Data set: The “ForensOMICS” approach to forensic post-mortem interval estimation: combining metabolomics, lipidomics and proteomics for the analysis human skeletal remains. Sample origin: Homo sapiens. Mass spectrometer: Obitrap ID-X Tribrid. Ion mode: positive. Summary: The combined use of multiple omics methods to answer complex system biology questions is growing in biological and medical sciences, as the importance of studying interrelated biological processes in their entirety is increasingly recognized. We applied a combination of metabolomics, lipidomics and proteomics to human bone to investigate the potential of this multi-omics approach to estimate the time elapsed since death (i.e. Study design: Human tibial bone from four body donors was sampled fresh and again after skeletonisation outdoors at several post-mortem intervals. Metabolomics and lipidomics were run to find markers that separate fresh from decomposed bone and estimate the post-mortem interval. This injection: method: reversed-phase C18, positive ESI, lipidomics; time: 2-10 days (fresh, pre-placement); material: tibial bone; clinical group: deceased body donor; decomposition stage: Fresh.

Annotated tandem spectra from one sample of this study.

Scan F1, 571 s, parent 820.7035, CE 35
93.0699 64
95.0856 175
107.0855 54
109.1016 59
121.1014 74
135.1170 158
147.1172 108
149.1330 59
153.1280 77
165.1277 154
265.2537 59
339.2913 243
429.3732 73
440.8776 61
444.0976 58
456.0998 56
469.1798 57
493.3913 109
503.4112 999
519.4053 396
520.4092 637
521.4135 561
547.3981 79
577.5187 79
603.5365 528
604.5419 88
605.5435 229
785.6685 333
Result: The ion is C50H94NO7+. Class: Glycerolipids.
Annotated peaks: 785.6685 C50H89O6+ (H2O + NH3 lost) | 603.5365 C39H71O4+ | 577.5187 C37H69O4+ | 519.4053 C32H55O5+ | 503.4112 C32H55O4+ | 493.3913 C30H53O5+ | 429.3732 C29H49O2+ | 339.2913 C24H37N+• | 265.2537 C18H33O+ | 165.1277 C11H17O+ | 153.1280 C10H17O+ | 149.1330 C11H17+ | 147.1172 C11H15+ | 109.1016 C8H13+ | 107.0855 C8H11+ | 95.0856 C7H11+ | 93.0699 C7H9+

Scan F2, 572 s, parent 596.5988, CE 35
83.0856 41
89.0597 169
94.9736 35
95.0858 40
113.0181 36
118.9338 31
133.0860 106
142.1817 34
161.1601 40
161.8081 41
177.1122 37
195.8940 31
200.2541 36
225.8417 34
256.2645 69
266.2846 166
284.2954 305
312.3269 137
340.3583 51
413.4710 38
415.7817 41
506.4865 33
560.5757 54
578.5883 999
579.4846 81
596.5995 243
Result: Ion C38H78NO3+, likely [M+H]+ of C38H77NO3; structure open.
Annotated peaks: 596.5995 precursor | 578.5883 C38H76NO2+ (H2O lost) | 560.5757 C38H74NO+ (2 H2O lost) | 340.3583 C22H46NO+ | 312.3269 C20H42NO+ | 284.2954 C18H38NO+ | 266.2846 C18H36N+ | 256.2645 C16H34NO+ | 95.0858 C7H11+ | 83.0856 C6H11+

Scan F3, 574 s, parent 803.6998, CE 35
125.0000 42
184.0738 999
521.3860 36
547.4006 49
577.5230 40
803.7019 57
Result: Ion C46H96N2O6P+, likely [M+H]+ of C46H95N2O6P; structure open. Class: Sphingolipids.
Annotated peaks: 803.7019 precursor | 184.0738 C5H15NO4P+ | 125.0000 C2H6O4P+
